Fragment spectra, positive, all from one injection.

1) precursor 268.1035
136.0618  100 [C5H6N5+];
268.1054  3 [precursor]
Identity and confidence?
Composition C10H14N5O4+; not identified further. Confidence 0.96. It comes off at 783 s. Collision energy 35.
Chance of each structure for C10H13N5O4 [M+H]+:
  Adenosine, Nc1ncnc2c1ncn2C1OC(CO)C(O)C1O 0.15
  2-(hydroxymethyl)-5-(2-imino-1H-purin-9-yl)oxolane-3,4-diol, N=c1nc2c(c[nH]1)ncn2C1OC(CO)C(O)C1O 0.04
  2-(hydroxymethyl)-5-(6-imino-7H-purin-1-yl)oxolane-3,4-diol, N=c1c2[nH]cnc2ncn1C1OC(CO)C(O)C1O 0.04
  not listed 0.77

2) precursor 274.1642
90.0038  31;
101.0602  67 [C5H9O2+];
105.8944  24;
107.0870  23 [C8H11+];
109.0651  29 [C7H9O+];
111.0444  47 [C6H7O2+];
111.0808  49 [C7H11O+];
113.0602  100 [C6H9O2+];
125.9119  23;
193.1228  57 [C12H17O2+];
211.1329  42 [C12H19O3+];
221.1170  57 [C13H17O3+]
What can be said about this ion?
Ion C13H24NO5+, likely [M+NH4]+ of C13H20O5; structure open. Confidence 0.90. It comes off at 785 s. Collision energy 35.

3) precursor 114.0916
68.0501  1 [C4H6N+];
69.0705  2 [C5H9+];
70.0657  2 [C4H8N+];
72.0814  3 [C4H10N+];
79.0548  4 [C6H7+];
86.0721  1;
86.0968  1 [C5H12N+];
96.0813  3 [C6H10N+];
97.0657  1 [C6H9O+];
114.0916  100 [precursor]
Identity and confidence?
Ion C6H12NO+, likely [M+H]+ of C6H11NO; structure open. Confidence 0.80. It comes off at 787 s. Collision energy 35.
Chance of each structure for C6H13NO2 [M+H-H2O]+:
  Aminocaproic acid, NCCCCCC(=O)O 0.08
  Leucine, CC(C)CC(N)C(=O)O 0.03
  not listed 0.89

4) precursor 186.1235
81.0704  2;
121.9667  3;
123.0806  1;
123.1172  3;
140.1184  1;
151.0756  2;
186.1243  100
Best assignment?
No annotation. It comes off at 789 s. Collision energy 35.

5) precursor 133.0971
70.0658  100 [C4H8N+];
72.0815  62 [C4H10N+];
76.9685  4;
87.1004  11;
115.0874  10 [C5H11N2O+];
116.0708  87 [C5H10NO2+];
133.0979  5 [precursor]
Which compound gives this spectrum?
Ion C5H13N2O2+, likely [M+H]+ of C5H12N2O2; structure open. Likely class: Carboxylic acids and derivatives. Confidence 0.86. It comes off at 789 s. Collision energy 35.
Chance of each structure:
  Ornithine, NCCCC(N)C(=O)O as [M+H]+ 0.30
  Proline, O=C(O)C1CCCN1 as [M+NH4]+ 0.09
  2-(1-aminoethylamino)propanoic acid, CC(N)NC(C)C(=O)O as [M+H]+ 0.04
  not listed 0.57

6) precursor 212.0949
58.0659  1 [C3H8N+];
72.0814  2 [C4H10N+];
89.0602  1 [C4H9O2+];
90.0918  8 [C4H12NO+];
123.0112  5 [C3H7O3S+];
168.0690  3 [C5H14NO3S+];
171.1127  1;
212.0950  100 [precursor]
Best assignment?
Composition C7H18NO4S+; not identified further. Likely class: Organic sulfonic acids and derivatives. Confidence 1.00. It comes off at 793 s. Collision energy 35.
Chance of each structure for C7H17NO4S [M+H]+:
  C[N+](C)(CCO)CCCS(=O)(=O)[O-] 0.30
  not listed 0.70

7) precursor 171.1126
58.0658  3 [C3H8N+];
67.0548  1;
72.0450  11 [C3H6NO+];
83.0861  3 [C6H11+];
84.0449  1;
84.0815  2;
89.0714  20 [C3H9N2O+];
95.0857  1;
96.0809  1;
109.1015  3;
114.0916  2 [C6H12NO+];
125.1074  46 [C7H13N2+];
126.0914  4 [C7H12NO+];
130.0497  3;
130.0863  4 [C6H12NO2+];
130.1590  7;
142.0864  2;
143.1174  1;
153.1022  2 [C8H13N2O+];
154.0860  1;
154.1225  9;
168.9267  1;
171.1127  100 [precursor]
Which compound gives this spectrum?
Composition C8H15N2O2+; not identified further. Confidence 0.99. It comes off at 795 s. Collision energy 35.
Chance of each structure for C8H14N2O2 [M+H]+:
  2-methyl-5-propan-2-yl-2,5-dihydropyrazine-3,6-diol, CC1N=C(O)C(C(C)C)N=C1O 0.10
  1,5-diazecane-2,6-dione, O=C1CCCCNC(=O)CCN1 0.05
  not listed 0.85

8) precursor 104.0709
56.0500  4 [C3H6N+];
58.0659  100 [C3H8N+];
60.0815  19 [C3H10N+];
69.0339  4;
86.0604  23 [C4H8NO+];
86.0969  9;
87.0446  11 [C4H7O2+];
87.0562  5;
104.0710  61 [precursor]
Identity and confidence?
Ion C4H10NO2+, likely [M+H]+ of C4H9NO2; structure open. Confidence 0.88. It comes off at 797 s. Collision energy 35.

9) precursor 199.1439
58.0659  7 [C3H8N+];
67.0549  32 [C5H7+];
69.0705  8 [C5H9+];
74.0970  47 [C4H12N+];
81.0707  6 [C6H9+];
83.0861  8 [C6H11+];
95.0859  7 [C7H11+];
100.0764  20 [C5H10NO+];
109.1015  100 [C8H13+];
111.1166  6 [C8H15+];
119.0857  9 [C9H11+];
121.1012  7 [C9H13+];
123.0807  12 [C8H11O+];
135.0800  5 [C9H11O+];
137.0961  6 [C9H13O+];
155.1064  27 [C9H15O2+];
158.1537  36;
172.1330  37 [C9H18NO2+];
173.1173  90;
182.1555  7
Identity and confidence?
Composition C10H19N2O2+; not identified further. Confidence 0.96. It comes off at 804 s. Collision energy 35.

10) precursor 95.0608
53.9982  4;
54.0346  4 [C3H4N+];
67.0548  1;
68.0502  7 [C4H6N+];
95.0608  100 [precursor]
Identity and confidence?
Composition C5H7N2+; not identified further. Confidence 1.00. It comes off at 805 s. Collision energy 35.

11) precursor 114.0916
69.0704  2 [C5H9+];
70.0658  3 [C4H8N+];
72.0814  3 [C4H10N+];
73.0654  1 [C4H9O+];
74.0607  1 [C3H8NO+];
74.0969  1;
79.0548  3 [C6H7+];
86.0604  1 [C4H8NO+];
86.0718  1;
96.0812  3 [C6H10N+];
97.0651  2 [C6H9O+];
114.0916  100 [precursor]
What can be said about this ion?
Composition C6H12NO+; not identified further. Confidence 0.99. It comes off at 810 s. Collision energy 35.

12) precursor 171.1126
58.0658  3 [C3H8N+];
69.0705  1;
72.0450  13 [C3H6NO+];
83.0861  3 [C6H11+];
84.0450  1;
84.0812  2 [C5H10N+];
89.0715  24 [C3H9N2O+];
93.0706  1;
109.1015  3;
114.0917  2;
125.1075  49 [C7H13N2+];
126.0914  4 [C7H12NO+];
130.0497  2;
130.0863  4 [C6H12NO2+];
130.1591  7;
142.0859  2;
143.1180  3 [C7H15N2O+];
153.1022  1;
154.0858  2 [C8H12NO2+];
154.1225  10;
171.1128  100 [precursor]
Which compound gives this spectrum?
Composition C8H15N2O2+; not identified further. Confidence 0.99. It comes off at 818 s. Collision energy 35.
Chance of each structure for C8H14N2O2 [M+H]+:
  2-methyl-5-propan-2-yl-2,5-dihydropyrazine-3,6-diol, CC1N=C(O)C(C(C)C)N=C1O 0.10
  1,5-diazecane-2,6-dione, O=C1CCCCNC(=O)CCN1 0.05
  not listed 0.85

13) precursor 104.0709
56.0504  6 [C3H6N+];
58.0659  100 [C3H8N+];
60.0815  50 [C3H10N+];
62.0607  5 [C2H8NO+];
77.0297  5;
86.0606  22 [C4H8NO+];
86.0971  7;
87.0445  12 [C4H7O2+];
87.0558  8;
104.0711  74 [precursor]
Identity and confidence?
Ion C4H10NO2+, likely [M+H]+ of C4H9NO2; structure open. Confidence 0.86. It comes off at 820 s. Collision energy 35.

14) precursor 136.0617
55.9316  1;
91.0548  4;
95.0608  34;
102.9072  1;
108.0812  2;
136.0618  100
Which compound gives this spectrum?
Unassigned. It comes off at 822 s. Collision energy 35.

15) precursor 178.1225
76.0664  5;
88.0221  6;
91.0550  7 [C7H7+];
119.0492  16 [C8H7O+];
168.9258  6;
178.1223  100 [precursor]
What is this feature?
Composition C11H16NO+; not identified further. Confidence 0.97. It comes off at 824 s. Collision energy 35.

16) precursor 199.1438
58.0660  7 [C3H8N+];
67.0549  23 [C5H7+];
69.0707  10 [C5H9+];
74.0970  47 [C4H12N+];
83.0862  8 [C6H11+];
93.0707  5 [C7H9+];
95.0862  6 [C7H11+];
100.0763  17 [C5H10NO+];
102.0913  4 [C5H12NO+];
109.1014  100 [C8H13+];
119.0858  7 [C9H11+];
121.1019  5 [C9H13+];
122.9200  5;
123.0809  9 [C8H11O+];
135.9703  4;
139.9227  4;
140.1435  5 [C9H18N+];
154.0863  5 [C8H12NO2+];
155.1070  16 [C9H15O2+];
158.1541  32;
172.1332  31 [C9H18NO2+];
173.1173  84;
182.1551  11
What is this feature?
Composition C10H19N2O2+; not identified further. Confidence 0.96. It comes off at 826 s. Collision energy 35.

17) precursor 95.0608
53.9982  4;
54.0346  4 [C3H4N+];
67.0549  2;
68.0501  9 [C4H6N+];
95.0608  100 [precursor]
Which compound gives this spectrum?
Composition C5H7N2+; not identified further. Confidence 1.00. It comes off at 828 s. Collision energy 35.

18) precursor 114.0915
68.0502  1 [C4H6N+];
69.0704  2 [C5H9+];
70.0659  2 [C4H8N+];
72.0814  3 [C4H10N+];
74.0971  1;
79.0547  3 [C6H7+];
86.0716  1;
86.0967  1 [C5H12N+];
96.0813  3 [C6H10N+];
97.0652  2 [C6H9O+];
114.0916  100 [precursor]
What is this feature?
Ion C6H12NO+, likely [M+H]+ of C6H11NO; structure open. Confidence 0.80. It comes off at 832 s. Collision energy 35.
Chance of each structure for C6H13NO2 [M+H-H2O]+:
  Aminocaproic acid, NCCCCCC(=O)O 0.08
  Leucine, CC(C)CC(N)C(=O)O 0.03
  not listed 0.89

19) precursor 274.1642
101.0605  58 [C5H9O2+];
109.0651  19 [C7H9O+];
111.0447  40 [C6H7O2+];
113.0603  100 [C6H9O2+];
147.1177  28 [C11H15+];
193.1223  70 [C12H17O2+];
211.1337  27 [C12H19O3+];
221.1166  64 [C13H17O3+];
239.1297  46 [C13H19O4+]
Best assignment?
Ion C13H24NO5+, likely [M+NH4]+ of C13H20O5; structure open. Confidence 0.95. It comes off at 836 s. Collision energy 35.
Chance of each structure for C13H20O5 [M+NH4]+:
  CC1CC(C)(C2OC(=O)C(C)C(O)C2C)OC1=O 0.19
  CC(=O)C1(C)CC2(O)CC(C)(C(C)=O)OC2(C)O1 0.08
  not listed 0.73

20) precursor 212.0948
58.0659  1 [C3H8N+];
72.0814  2 [C4H10N+];
90.0918  8 [C4H12NO+];
123.0112  5 [C3H7O3S+];
168.0689  2 [C5H14NO3S+];
171.1126  1;
212.0950  100 [precursor]
Identity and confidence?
Composition C7H18NO4S+; not identified further. Likely class: Organic sulfonic acids and derivatives. Confidence 1.00. It comes off at 838 s. Collision energy 35.

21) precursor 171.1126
58.0658  3 [C3H8N+];
69.0705  1;
72.0450  12 [C3H6NO+];
83.0863  4 [C6H11+];
84.0451  2;
84.0814  1;
89.0714  23 [C3H9N2O+];
109.1015  3;
111.0809  2;
114.0915  3 [C6H12NO+];
125.1075  49 [C7H13N2+];
126.0915  3 [C7H12NO+];
130.0496  2;
130.0863  3 [C6H12NO2+];
130.1591  9;
142.0865  1;
143.1177  2;
153.1383  1;
154.0865  2 [C8H12NO2+];
154.1224  12;
171.1127  100 [precursor]
What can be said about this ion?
Composition C8H15N2O2+; not identified further. Confidence 0.99. It comes off at 842 s. Collision energy 35.
Chance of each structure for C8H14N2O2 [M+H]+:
  2-methyl-5-propan-2-yl-2,5-dihydropyrazine-3,6-diol, CC1N=C(O)C(C(C)C)N=C1O 0.10
  1,5-diazecane-2,6-dione, O=C1CCCCNC(=O)CCN1 0.05
  not listed 0.85

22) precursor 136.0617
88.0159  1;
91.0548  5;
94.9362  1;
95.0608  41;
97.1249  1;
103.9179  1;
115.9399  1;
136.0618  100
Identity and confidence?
No confident match or formula. It comes off at 844 s. Collision energy 35.

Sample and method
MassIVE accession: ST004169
